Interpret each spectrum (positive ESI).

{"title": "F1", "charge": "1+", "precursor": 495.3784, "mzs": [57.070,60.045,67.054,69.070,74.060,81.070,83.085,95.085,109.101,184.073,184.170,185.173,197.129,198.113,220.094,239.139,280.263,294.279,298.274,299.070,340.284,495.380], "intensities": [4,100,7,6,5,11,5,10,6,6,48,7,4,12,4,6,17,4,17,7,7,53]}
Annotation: Ion C28H51N2O5+, likely [M+H]+ of C28H50N2O5; structure open. Confidence 0.76. Observed at 423 s.
Assigned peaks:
495.380 C28H51N2O5+ (precursor)
340.284 C20H38NO3+
298.274 C18H36NO2+
280.263 C18H34NO+
239.139 C12H19N2O3+
198.113 C10H16NO3+
197.129 C10H17N2O2+
184.170 C11H22NO+
109.101 C8H13+
95.085 C7H11+
83.085 C6H11+
81.070 C6H9+
74.060 C3H8NO+
69.070 C5H9+
67.054 C5H7+
60.045 C2H6NO+

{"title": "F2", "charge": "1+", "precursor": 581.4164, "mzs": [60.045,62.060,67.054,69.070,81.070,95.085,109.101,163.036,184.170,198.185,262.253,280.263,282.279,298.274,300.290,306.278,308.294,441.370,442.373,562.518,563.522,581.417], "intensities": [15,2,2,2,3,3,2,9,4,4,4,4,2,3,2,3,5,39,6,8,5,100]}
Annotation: Ion formula C35H58NaO5+; adduct and structure open. Another ion of the same compound would help confirm this. Confidence 0.97. Observed at 615 s.
Assigned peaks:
581.417 C35H58NaO5+ (precursor)
441.370 C28H50NaO2+
163.036 C7H8NaO3+
109.101 C8H13+
95.085 C7H11+
81.070 C6H9+
69.070 C5H9+
67.054 C5H7+

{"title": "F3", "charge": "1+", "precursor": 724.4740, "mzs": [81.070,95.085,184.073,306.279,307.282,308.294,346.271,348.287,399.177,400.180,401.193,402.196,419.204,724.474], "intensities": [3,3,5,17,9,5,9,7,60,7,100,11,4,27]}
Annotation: Not annotated. Observed at 516 s.

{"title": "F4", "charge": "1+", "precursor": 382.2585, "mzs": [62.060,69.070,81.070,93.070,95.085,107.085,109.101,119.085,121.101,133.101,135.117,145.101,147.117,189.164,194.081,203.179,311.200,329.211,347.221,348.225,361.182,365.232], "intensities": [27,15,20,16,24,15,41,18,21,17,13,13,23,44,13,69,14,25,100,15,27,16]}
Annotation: Ion formula C21H36NO5+; adduct and structure open. Confidence 0.98. Observed at 383 s.
Assigned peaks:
365.232 C21H33O5+ loss of NH3
347.221 C21H31O4+ loss of H2O + NH3
329.211 C21H29O3+ loss of 2 H2O + NH3
311.200 C21H27O2+ loss of H9NO3
203.179 C15H23+
194.081 C10H12NO3+
189.164 C14H21+
147.117 C11H15+
145.101 C11H13+
135.117 C10H15+
119.085 C9H11+
109.101 C8H13+
107.085 C8H11+
95.085 C7H11+
93.070 C7H9+
81.070 C6H9+
69.070 C5H9+

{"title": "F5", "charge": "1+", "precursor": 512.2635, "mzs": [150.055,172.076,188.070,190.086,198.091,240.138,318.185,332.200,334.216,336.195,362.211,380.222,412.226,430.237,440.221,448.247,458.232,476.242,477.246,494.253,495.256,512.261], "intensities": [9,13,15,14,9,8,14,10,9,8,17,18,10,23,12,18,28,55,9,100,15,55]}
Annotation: Ion formula C29H38NO7+; adduct and structure open. Confidence 0.97. Observed at 370 s.
Assigned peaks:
512.261 C29H38NO7+ (precursor)
494.253 C29H36NO6+ loss of H2O
476.242 C29H34NO5+ loss of 2 H2O
458.232 C29H32NO4+ loss of 3 H2O
448.247 C28H34NO4+ loss of CH2O2 + H2O
440.221 C29H30NO3+ loss of H8O4
430.237 C28H32NO3+ loss of CH6O4
412.226 C28H30NO2+
380.222 C24H30NO3+
362.211 C24H28NO2+
336.195 C22H26NO2+
334.216 C23H28NO+
332.200 C23H26NO+
318.185 C22H24NO+
240.138 C16H18NO+
198.091 C13H12NO+
190.086 C11H12NO2+
188.070 C11H10NO2+
172.076 C11H10NO+
150.055 C8H8NO2+

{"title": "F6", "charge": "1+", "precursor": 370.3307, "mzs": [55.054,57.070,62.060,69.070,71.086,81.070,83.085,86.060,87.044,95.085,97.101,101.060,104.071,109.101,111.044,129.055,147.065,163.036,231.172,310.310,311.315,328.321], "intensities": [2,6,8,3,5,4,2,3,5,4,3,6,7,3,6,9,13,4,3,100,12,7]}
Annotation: Ion C22H44NO3+, likely [M+H]+ of C22H43NO3; structure open. Confidence 0.95. Observed at 527 s.
Assigned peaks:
328.321 C20H42NO2+ loss of C2H2O
310.310 C20H40NO+ loss of C2H4O2
129.055 C6H9O3+
111.044 C6H7O2+
104.071 C4H10NO2+
101.060 C5H9O2+
87.044 C4H7O2+
71.086 C5H11+
62.060 C2H8NO+
57.070 C4H9+
Structure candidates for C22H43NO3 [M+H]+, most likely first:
21% 2-(octadecanoylamino)ethyl acetate, CCCCCCCCCCCCCCCCCC(=O)NCCOC(C)=O
79% not listed

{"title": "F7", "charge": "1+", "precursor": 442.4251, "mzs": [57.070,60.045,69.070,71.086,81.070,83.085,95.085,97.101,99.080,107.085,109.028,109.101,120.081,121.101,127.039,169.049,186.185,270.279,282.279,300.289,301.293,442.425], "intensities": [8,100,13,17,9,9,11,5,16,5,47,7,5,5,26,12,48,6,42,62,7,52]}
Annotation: Best ion formula, uncertain: C27H56NO3+. Confidence 0.85. Observed at 516 s.
Assigned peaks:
442.425 C27H56NO3+ (precursor)
300.289 C18H38NO2+
282.279 C18H36NO+
270.279 C17H36NO+
186.185 C11H24NO+
120.081 C8H10N+
109.101 C8H13+
107.085 C8H11+
99.080 C6H11O+
97.101 C7H13+
95.085 C7H11+
83.085 C6H11+
81.070 C6H9+
71.086 C5H11+
69.070 C5H9+
60.045 C2H6NO+
57.070 C4H9+

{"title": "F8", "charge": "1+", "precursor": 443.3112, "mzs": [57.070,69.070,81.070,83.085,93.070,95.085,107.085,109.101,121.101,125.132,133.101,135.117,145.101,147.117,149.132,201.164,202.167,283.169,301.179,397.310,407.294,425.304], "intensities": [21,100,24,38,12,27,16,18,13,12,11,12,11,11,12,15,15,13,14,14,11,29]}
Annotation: Precursor ion composition C23H43N2O6+; no structure assigned. Observed at 451 s.
Assigned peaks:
201.164 C15H21+
149.132 C11H17+
147.117 C11H15+
145.101 C11H13+
135.117 C10H15+
125.132 C9H17+
109.101 C8H13+
107.085 C8H11+
95.085 C7H11+
93.070 C7H9+
83.085 C6H11+
81.070 C6H9+
69.070 C5H9+
57.070 C4H9+

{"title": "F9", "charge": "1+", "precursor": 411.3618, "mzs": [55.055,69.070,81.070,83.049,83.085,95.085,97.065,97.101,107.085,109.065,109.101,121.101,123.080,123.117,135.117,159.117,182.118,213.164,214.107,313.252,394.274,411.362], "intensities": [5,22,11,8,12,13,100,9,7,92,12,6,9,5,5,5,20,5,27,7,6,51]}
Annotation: Ion C29H47O+, likely [M+H]+ of C29H46O; structure open. Confidence 0.95. Observed at 617 s.
Assigned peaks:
411.362 C29H47O+ (precursor)
313.252 C22H33O+ loss of C7H14
213.164 C16H21+
159.117 C12H15+
135.117 C10H15+
123.117 C9H15+
123.080 C8H11O+
109.101 C8H13+
109.065 C7H9O+
107.085 C8H11+
97.101 C7H13+
97.065 C6H9O+
95.085 C7H11+
83.085 C6H11+
83.049 C5H7O+
81.070 C6H9+
69.070 C5H9+
55.055 C4H7+
Structure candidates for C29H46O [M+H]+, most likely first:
21% Stigmasta-4,22-dien-3-one, CCC(C=CC(C)C1CCC2C3CCC4=CC(=O)CCC4(C)C3CCC12C)C(C)C
3% C=C(CCC(C)C1CCC2C3CCC4=CC(=O)CCC4(C)C3CCC12C)C(C)CC
76% not listed

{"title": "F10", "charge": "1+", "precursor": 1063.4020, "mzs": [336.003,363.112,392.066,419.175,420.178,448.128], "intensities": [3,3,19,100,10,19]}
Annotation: Not annotated. Observed at 349 s.

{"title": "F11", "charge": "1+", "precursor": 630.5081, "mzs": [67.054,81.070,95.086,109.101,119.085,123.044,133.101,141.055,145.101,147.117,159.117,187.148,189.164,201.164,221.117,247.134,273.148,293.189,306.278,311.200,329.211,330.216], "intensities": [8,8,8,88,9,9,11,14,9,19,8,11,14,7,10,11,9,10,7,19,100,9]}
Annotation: Ion C39H68NO5+, likely [M+NH4]+ of C39H64O5; structure open. Confidence 0.81. Observed at 629 s.
Assigned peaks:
329.211 C21H29O3+
311.200 C21H27O2+
306.278 C20H36NO+
293.189 C21H25O+
273.148 C17H21O3+
247.134 C15H19O3+
221.117 C13H17O3+
201.164 C15H21+
189.164 C14H21+
187.148 C14H19+
159.117 C12H15+
147.117 C11H15+
145.101 C11H13+
141.055 C7H9O3+
123.044 C7H7O2+
119.085 C9H11+
109.101 C8H13+
95.086 C7H11+
81.070 C6H9+
67.054 C5H7+

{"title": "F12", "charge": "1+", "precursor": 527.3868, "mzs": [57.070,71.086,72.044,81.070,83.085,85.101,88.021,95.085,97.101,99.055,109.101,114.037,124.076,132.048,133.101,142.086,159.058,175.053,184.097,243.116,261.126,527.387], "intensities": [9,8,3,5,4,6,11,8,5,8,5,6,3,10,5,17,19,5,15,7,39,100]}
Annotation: Best ion formula, uncertain: C29H55N2O4S+. Confidence 0.59. Observed at 522 s.
Assigned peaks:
527.387 C29H55N2O4S+ (precursor)
184.097 C9H14NO3+
159.058 C6H11N2OS+
142.086 C7H12NO2+
132.048 C5H10NOS+
124.076 C7H10NO+
114.037 C5H8NS+
109.101 C8H13+
99.055 C4H7N2O+
97.101 C7H13+
95.085 C7H11+
88.021 C3H6NS+
85.101 C6H13+
83.085 C6H11+
81.070 C6H9+
72.044 C3H6NO+
71.086 C5H11+
57.070 C4H9+

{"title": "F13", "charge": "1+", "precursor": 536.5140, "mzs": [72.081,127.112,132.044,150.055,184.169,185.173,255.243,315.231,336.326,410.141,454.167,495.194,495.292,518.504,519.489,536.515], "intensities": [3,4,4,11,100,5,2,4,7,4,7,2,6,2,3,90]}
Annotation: Ion C33H66N3O2+, likely [M+H]+ of C33H65N3O2; structure open. Likely class: Fatty Acyls. Confidence 0.85. Observed at 471 s.
Assigned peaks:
536.515 C33H66N3O2+ (precursor)
336.326 C22H42NO+
184.169 C11H22NO+
150.055 C8H8NO2+
132.044 C8H6NO+
127.112 C8H15O+
Structure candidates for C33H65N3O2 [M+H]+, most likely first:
8% CCCCCCCCC=CCCCCCCCC(=O)NCCCCNCCCNC(=O)CCCCCCC (in silico)
3% CCCCCCCCC=CCCCCCCCC(=O)NCCCCN(CCCN)C(=O)CCCCCCC (in silico)
89% not listed

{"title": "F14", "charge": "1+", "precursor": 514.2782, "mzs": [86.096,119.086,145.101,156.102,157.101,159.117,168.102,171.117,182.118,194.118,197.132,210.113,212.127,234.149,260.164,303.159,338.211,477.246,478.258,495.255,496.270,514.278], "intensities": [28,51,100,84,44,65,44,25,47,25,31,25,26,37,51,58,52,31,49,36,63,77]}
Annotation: Ion formula C29H40NO7+; adduct and structure open. Confidence 0.98. Observed at 358 s.
Assigned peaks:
514.278 C29H40NO7+ (precursor)
496.270 C29H38NO6+ loss of H2O
478.258 C29H36NO5+ loss of 2 H2O
338.211 C22H28NO2+
303.159 C18H23O4+
260.164 C16H22NO2+
234.149 C14H20NO2+
212.127 C11H18NO3+
210.113 C11H16NO3+
197.132 C15H17+
194.118 C11H16NO2+
182.118 C10H16NO2+
171.117 C13H15+
168.102 C9H14NO2+
159.117 C12H15+
157.101 C12H13+
156.102 C8H14NO2+
145.101 C11H13+
119.086 C9H11+
86.096 C5H12N+

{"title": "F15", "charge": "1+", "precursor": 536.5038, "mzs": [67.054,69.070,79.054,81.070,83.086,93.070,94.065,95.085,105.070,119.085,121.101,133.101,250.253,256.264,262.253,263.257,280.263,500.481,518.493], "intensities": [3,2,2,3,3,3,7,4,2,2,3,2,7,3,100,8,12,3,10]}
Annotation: Ion C34H66NO3+, likely [M+H]+ of C34H65NO3; structure open. Confidence 0.96. Observed at 625 s.
Assigned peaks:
518.493 C34H64NO2+ loss of H2O
280.263 C18H34NO+
262.253 C18H32N+
250.253 C17H32N+
95.085 C7H11+
94.065 C6H8N+

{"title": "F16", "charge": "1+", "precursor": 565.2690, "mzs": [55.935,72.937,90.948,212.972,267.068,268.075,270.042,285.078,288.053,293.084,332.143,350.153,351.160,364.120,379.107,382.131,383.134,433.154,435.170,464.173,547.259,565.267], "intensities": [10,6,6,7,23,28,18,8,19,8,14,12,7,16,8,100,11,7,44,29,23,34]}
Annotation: Ion C35H37N2O5+; neutral C35H36N2O5, RDBE 19; structure open. Observed at 344 s.
Assigned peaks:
565.267 C35H37N2O5+ (precursor)
547.259 C35H35N2O4+ loss of H2O
464.173 C29H24N2O4+•
435.170 C28H23N2O3+
433.154 C28H21N2O3+
382.131 C24H18N2O3+•
379.107 C24H15N2O3+
364.120 C24H16N2O2+•
350.153 C25H20NO+
332.143 C25H18N+
268.075 C19H10NO+

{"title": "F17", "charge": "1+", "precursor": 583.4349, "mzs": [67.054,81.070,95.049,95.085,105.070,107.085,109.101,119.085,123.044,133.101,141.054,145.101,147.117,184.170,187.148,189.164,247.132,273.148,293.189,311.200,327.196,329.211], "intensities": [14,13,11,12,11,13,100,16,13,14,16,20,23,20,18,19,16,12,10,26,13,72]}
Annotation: Best ion formula, uncertain: C37H59O5+. Confidence 0.65. Observed at 572 s.
Assigned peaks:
329.211 C21H29O3+
327.196 C21H27O3+
311.200 C21H27O2+
273.148 C17H21O3+
247.132 C15H19O3+
189.164 C14H21+
187.148 C14H19+
147.117 C11H15+
145.101 C11H13+
141.054 C7H9O3+
123.044 C7H7O2+
119.085 C9H11+
109.101 C8H13+
107.085 C8H11+
105.070 C8H9+
95.085 C7H11+
95.049 C6H7O+
81.070 C6H9+
67.054 C5H7+

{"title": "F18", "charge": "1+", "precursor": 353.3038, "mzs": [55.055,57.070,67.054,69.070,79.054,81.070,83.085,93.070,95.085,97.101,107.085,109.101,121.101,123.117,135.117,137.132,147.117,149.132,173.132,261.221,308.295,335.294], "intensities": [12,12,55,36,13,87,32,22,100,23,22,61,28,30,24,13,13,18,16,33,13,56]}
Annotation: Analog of FA 18:2;O; mass difference +56.0626, +C4H8. Likely C22H40O3, observed as [M+H]+. Probably C4H8 more (longer chain); the site is not known. Treat the relationship as a lead only. Observed at 492 s.
Assigned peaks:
335.294 C22H39O2+ loss of H2O
173.132 C13H17+
149.132 C11H17+
147.117 C11H15+
137.132 C10H17+
135.117 C10H15+
123.117 C9H15+
109.101 C8H13+
107.085 C8H11+
97.101 C7H13+
95.085 C7H11+
93.070 C7H9+
83.085 C6H11+
81.070 C6H9+
79.054 C6H7+
69.070 C5H9+
67.054 C5H7+
57.070 C4H9+
55.055 C4H7+

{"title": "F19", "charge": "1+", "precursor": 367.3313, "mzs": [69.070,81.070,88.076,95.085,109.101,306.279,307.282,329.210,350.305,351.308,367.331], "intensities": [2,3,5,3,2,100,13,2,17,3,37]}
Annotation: Ion C22H43N2O2+, likely [M+H]+ of C22H42N2O2; structure open. Confidence 0.98. Observed at 369 s.
Assigned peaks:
367.331 C22H43N2O2+ (precursor)
350.305 C22H40NO2+ loss of NH3
306.279 C20H36NO+ loss of C2H7NO
88.076 C4H10NO+
Structure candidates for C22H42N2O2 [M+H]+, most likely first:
50% N-[2-(2-hydroxyethylamino)ethyl]octadeca-9,12-dienamide, CCCCCC=CCC=CCCCCCCCC(=O)NCCNCCO
50% not listed

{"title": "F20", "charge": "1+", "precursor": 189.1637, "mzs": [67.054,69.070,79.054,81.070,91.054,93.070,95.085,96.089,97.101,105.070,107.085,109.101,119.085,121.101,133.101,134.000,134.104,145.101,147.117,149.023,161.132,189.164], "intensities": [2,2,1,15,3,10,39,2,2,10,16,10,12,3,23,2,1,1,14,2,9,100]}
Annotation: Ion formula C14H21+; adduct and structure open. Confidence 1.00. Observed at 364 s.
Assigned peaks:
189.164 C14H21+ (precursor)
161.132 C12H17+ loss of C2H4
147.117 C11H15+ loss of C3H6
119.085 C9H11+ loss of C5H10
109.101 C8H13+ loss of C6H8
107.085 C8H11+ loss of C6H10
105.070 C8H9+ loss of C6H12
97.101 C7H13+ loss of C7H8
95.085 C7H11+ loss of C7H10
93.070 C7H9+ loss of C7H12
91.054 C7H7+ loss of C7H14
81.070 C6H9+
69.070 C5H9+
67.054 C5H7+

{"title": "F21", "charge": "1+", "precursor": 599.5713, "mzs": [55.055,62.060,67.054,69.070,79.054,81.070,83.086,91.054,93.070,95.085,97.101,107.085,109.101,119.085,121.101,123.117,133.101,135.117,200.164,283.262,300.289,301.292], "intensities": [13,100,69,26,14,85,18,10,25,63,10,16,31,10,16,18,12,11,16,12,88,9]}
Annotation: Ion formula C36H75N2O4+; adduct and structure open. Confidence 1.00. Observed at 447 s.
Assigned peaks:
300.289 C18H38NO2+
283.262 C18H35O2+
200.164 C11H22NO2+
135.117 C10H15+
123.117 C9H15+
119.085 C9H11+
109.101 C8H13+
107.085 C8H11+
97.101 C7H13+
95.085 C7H11+
93.070 C7H9+
91.054 C7H7+
83.086 C6H11+
81.070 C6H9+
79.054 C6H7+
69.070 C5H9+
67.054 C5H7+
62.060 C2H8NO+
55.055 C4H7+

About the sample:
Organism or sample type: Alternaria
Instrument: Q Exactive
Study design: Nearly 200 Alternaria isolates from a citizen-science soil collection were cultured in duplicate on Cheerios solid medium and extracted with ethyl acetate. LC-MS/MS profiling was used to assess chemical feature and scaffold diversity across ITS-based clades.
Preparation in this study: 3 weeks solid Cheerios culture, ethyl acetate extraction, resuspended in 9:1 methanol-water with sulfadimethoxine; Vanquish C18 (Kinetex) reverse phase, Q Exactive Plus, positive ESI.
Material: fungal culture extract
Extract: ethyl acetate
Time: 3 weeks
Method: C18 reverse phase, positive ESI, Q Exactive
Data set: Chemical and Genetic Fungal Diversity
Keywords: LCMS, ALTERNARIA
Accession: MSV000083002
